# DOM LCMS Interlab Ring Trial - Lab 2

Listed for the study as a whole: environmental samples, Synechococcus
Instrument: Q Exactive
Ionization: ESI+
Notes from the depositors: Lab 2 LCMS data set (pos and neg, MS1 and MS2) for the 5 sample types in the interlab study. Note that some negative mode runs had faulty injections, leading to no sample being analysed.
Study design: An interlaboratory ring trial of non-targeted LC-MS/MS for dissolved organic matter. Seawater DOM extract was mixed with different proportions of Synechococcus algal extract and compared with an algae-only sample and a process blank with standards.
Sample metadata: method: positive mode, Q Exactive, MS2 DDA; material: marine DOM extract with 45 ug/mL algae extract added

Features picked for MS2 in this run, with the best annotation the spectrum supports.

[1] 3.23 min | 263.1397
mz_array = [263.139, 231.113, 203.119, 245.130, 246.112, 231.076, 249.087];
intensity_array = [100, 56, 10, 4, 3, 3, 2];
label = ["C14H19N2O3+ precursor", "C13H15N2O2+", "C12H15N2O+", "", "C14H16NO3+", "", ""]
Result: The ion is C14H19N2O3+. Confidence 0.99.

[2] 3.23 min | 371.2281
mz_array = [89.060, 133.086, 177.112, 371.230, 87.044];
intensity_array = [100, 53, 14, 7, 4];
label = ["C4H9O2+", "C6H13O3+", "C8H17O4+", "C16H35O9+ precursor", "C4H7O2+"]
Result: The ion is C16H35O9+. Class: Organooxygen compounds. Confidence 0.99.

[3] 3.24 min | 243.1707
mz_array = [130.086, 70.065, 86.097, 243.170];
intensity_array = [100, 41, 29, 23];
label = ["C6H12NO2+", "C4H8N+", "C5H12N+", "C12H23N2O3+ precursor"]
Result: C12H23N2O3+; most likely C12H22N2O3 as [M+H]+. No structure assigned. Confidence 0.98.

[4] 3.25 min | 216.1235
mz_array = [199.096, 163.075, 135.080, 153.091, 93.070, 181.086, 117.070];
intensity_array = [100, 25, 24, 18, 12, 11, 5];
label = ["C10H15O4+", "C10H11O2+", "C9H11O+", "C9H13O2+", "C7H9+", "C10H13O3+", "C9H9+"]
Result: C10H18NO4+; most likely C10H14O4 as [M+NH4]+. No structure assigned. Confidence 0.96.
Possible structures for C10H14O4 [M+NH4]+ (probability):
  5-[2-(5-oxooxolan-2-yl)ethyl]oxolan-2-one, O=C1CCC(CCC2CCC(=O)O2)O1 (5%)
  5-methyl-5-[(5-oxooxolan-2-yl)methyl]oxolan-2-one, CC1(CC2CCC(=O)O2)CCC(=O)O1 (5%)
  not listed (90%)

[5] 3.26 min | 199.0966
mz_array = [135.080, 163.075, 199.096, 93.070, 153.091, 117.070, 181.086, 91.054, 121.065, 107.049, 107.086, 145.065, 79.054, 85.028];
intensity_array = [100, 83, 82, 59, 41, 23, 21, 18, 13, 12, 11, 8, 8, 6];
label = ["C9H11O+", "C10H11O2+", "C10H15O4+ precursor", "C7H9+", "C9H13O2+", "C9H9+", "C10H13O3+", "C7H7+", "C8H9O+", "C7H7O+", "C8H11+", "C10H9O+", "C6H7+", "C4H5O2+"]
Result: The ion is C10H15O4+. Confidence 1.00. May be an in-source fragment of 4.

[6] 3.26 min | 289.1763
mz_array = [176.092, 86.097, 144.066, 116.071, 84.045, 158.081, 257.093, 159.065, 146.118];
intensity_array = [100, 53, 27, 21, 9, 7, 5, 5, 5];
label = ["C7H14NO4+", "C5H12N+", "C6H10NO3+", "C5H10NO2+", "C4H6NO+", "C7H12NO3+", "", "C7H11O4+", "C7H16NO2+"]
Result: C13H25N2O5+; most likely C13H24N2O5 as [M+H]+. No structure assigned. Confidence 0.98.

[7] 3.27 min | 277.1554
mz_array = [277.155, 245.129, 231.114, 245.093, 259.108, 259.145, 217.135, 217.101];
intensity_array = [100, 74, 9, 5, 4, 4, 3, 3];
label = ["C15H21N2O3+ precursor", "C14H17N2O2+", "C13H15N2O2+", "", "", "C15H19N2O2+", "", ""]
Result: Tentative composition C15H21N2O3+. Confidence 0.64.

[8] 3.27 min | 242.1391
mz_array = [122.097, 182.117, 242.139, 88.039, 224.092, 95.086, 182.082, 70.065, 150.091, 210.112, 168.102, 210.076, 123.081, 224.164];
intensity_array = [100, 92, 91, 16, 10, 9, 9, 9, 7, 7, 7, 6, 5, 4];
label = ["C8H12N+", "C10H16NO2+", "C12H20NO4+ precursor", "C3H6NO2+", "", "C7H11+", "C9H12NO3+", "C4H8N+", "C9H12NO+", "C11H16NO3+", "C9H14NO2+", "", "", ""]
Result: The ion is C12H20NO4+. Class: Carboxylic acids and derivatives. Confidence 1.00.

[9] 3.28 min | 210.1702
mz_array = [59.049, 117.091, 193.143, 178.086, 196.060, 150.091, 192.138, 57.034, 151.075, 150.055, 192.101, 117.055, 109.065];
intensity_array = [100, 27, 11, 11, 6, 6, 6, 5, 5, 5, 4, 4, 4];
label = ["C3H7O+", "C6H13O2+", "C9H21O4+", "", "", "", "", "C3H5O+", "", "", "", "", "C7H9O+"]
Result: C9H24NO4+; most likely C9H20O4 as [M+NH4]+. No structure assigned. Confidence 0.97.

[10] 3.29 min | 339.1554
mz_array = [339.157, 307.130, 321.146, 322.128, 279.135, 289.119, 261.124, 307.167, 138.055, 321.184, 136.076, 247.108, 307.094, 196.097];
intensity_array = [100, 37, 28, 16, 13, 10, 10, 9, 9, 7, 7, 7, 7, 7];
label = ["C16H23N2O6+ precursor", "C15H19N2O5+", "C16H21N2O5+", "C16H20NO6+", "", "C15H17N2O4+", "C14H17N2O3+", "", "C7H8NO2+", "", "C8H10NO+", "C13H15N2O3+", "", "C10H14NO3+"]
Result: The ion is C16H23N2O6+. Confidence 0.98.

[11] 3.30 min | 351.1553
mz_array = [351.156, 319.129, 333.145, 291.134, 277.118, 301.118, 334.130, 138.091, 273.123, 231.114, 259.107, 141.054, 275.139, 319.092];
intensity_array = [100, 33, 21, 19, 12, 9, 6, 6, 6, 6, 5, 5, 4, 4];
label = ["C17H23N2O6+ precursor", "C16H19N2O5+", "C17H21N2O5+", "C15H19N2O4+", "C14H17N2O4+", "C16H17N2O4+", "C17H20NO6+", "C8H12NO+", "C15H17N2O3+", "", "C14H15N2O3+", "C7H9O3+", "C15H19N2O3+", ""]
Result: The ion is C17H23N2O6+. Confidence 0.97.

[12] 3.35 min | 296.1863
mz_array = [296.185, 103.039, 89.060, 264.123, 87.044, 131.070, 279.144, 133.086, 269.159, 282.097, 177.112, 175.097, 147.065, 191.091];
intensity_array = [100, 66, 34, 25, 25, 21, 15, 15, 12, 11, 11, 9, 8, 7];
label = ["C16H26NO4+ precursor", "C4H7O3+", "", "", "C4H7O2+", "C6H11O3+", "", "", "", "", "", "C8H15O4+", "C6H11O4+", ""]
Result: The ion is C16H26NO4+. Confidence 0.91.

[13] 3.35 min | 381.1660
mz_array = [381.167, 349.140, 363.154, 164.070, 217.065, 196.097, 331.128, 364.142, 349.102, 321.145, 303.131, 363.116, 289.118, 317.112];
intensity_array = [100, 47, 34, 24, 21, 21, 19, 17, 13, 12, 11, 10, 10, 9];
label = ["C18H25N2O7+ precursor", "C17H21N2O6+", "C18H23N2O6+", "C9H10NO2+", "C16H9O+", "C10H14NO3+", "C17H19N2O5+", "", "", "C16H21N2O5+", "C13H21NO7+•", "", "C15H17N2O4+", "C16H17N2O5+"]
Result: The ion is C18H25N2O7+. Confidence 0.91.

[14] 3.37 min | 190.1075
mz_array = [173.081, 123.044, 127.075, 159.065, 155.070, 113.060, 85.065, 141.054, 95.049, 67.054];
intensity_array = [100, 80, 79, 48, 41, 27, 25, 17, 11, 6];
label = ["C8H13O4+", "C7H7O2+", "C7H11O2+", "C7H11O4+", "C8H11O3+", "C6H9O2+", "C5H9O+", "C7H9O3+", "C6H7O+", "C5H7+"]
Result: C8H16NO4+; most likely C8H12O4 as [M+NH4]+. No structure assigned. Confidence 0.97.
Possible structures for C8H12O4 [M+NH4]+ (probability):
  methyl 5,5-dimethyl-2-oxooxolane-3-carboxylate, COC(=O)C1CC(C)(C)OC1=O (13%)
  methyl (2R,3R)-2,3-dimethyl-5-oxooxolane-2-carboxylate, COC(=O)C1(C)OC(=O)CC1C (3%)
  not listed (84%)

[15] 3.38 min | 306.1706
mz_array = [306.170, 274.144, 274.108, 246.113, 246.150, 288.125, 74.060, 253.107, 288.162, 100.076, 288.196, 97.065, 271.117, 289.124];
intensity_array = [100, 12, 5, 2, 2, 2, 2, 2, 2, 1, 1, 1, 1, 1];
label = ["C17H24NO4+ precursor", "C16H20NO3+", "", "C14H16NO3+", "C15H20NO2+", "", "C3H8NO+", "", "", "C5H10NO+", "", "C6H9O+", "", ""]
Result: The ion is C17H24NO4+. Confidence 0.95.

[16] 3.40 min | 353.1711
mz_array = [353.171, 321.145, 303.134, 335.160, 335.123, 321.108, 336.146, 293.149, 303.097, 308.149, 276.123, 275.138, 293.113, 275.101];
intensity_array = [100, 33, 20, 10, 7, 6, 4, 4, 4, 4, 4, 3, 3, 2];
label = ["C17H25N2O6+ precursor", "C16H21N2O5+", "C16H19N2O4+", "C17H23N2O5+", "", "", "C17H22NO6+", "C15H21N2O4+", "", "C16H22NO5+", "C15H18NO4+", "", "C14H17N2O5+", ""]
Result: Tentative composition C17H25N2O6+. This ion alone may not settle the call. Confidence 0.83.

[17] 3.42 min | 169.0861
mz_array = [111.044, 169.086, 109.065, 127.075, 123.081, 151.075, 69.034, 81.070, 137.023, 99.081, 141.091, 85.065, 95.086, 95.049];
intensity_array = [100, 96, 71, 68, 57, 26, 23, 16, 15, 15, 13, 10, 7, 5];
label = ["C6H7O2+", "C9H13O3+ precursor", "C7H9O+", "C7H11O2+", "", "C9H11O2+", "C4H5O+", "C6H9+", "", "C6H11O+", "C8H13O2+", "C5H9O+", "C7H11+", "C6H7O+"]
Result: The ion is C9H13O3+. Confidence 1.00.
Possible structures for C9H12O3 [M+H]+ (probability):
  3-methyl-2-(3-oxobutyl)-2H-furan-5-one, CC(=O)CCC1OC(=O)C=C1C (18%)
  Epoxyoxophorone, CC1(C)CC(=O)C2OC2(C)C1=O (4%)
  2-(3-oxobutyl)cyclopentane-1,3-dione, CC(=O)CCC1C(=O)CCC1=O (3%)
  CC(=O)CCC1=C(C)COC1=O (in silico) (3%)
  not listed (72%)

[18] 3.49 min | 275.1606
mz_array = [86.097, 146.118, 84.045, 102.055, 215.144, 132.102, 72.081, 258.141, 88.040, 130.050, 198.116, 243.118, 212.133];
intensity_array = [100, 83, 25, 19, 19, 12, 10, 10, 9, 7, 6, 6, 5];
label = ["C5H12N+", "C7H16NO2+", "C4H6NO+", "C4H8NO2+", "", "C6H14NO2+", "C4H10N+", "", "C3H6NO2+", "C5H8NO3+", "", "", ""]
Result: C12H23N2O5+; most likely C12H22N2O5 as [M+H]+. No structure assigned. Confidence 0.95.

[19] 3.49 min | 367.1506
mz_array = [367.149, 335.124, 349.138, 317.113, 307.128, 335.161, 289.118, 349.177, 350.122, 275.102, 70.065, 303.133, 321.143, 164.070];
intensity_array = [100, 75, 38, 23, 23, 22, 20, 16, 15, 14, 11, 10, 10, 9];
label = ["C17H23N2O7+ precursor", "C16H19N2O6+", "C17H21N2O6+", "C16H17N2O5+", "C15H19N2O5+", "", "C15H17N2O4+", "", "", "C14H15N2O4+", "C4H8N+", "C13H21NO7+•", "", "C9H10NO2+"]
Result: Tentative composition C17H23N2O7+. Confidence 0.64.

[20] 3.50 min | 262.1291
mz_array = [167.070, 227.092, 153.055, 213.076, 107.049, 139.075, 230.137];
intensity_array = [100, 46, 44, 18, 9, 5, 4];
label = ["C9H11O3+", "C11H15O5+", "C8H9O3+", "C10H13O5+", "C7H7O+", "C8H11O2+", ""]
Result: C11H20NO6+; most likely C11H16O6 as [M+NH4]+. No structure assigned. Confidence 0.99.
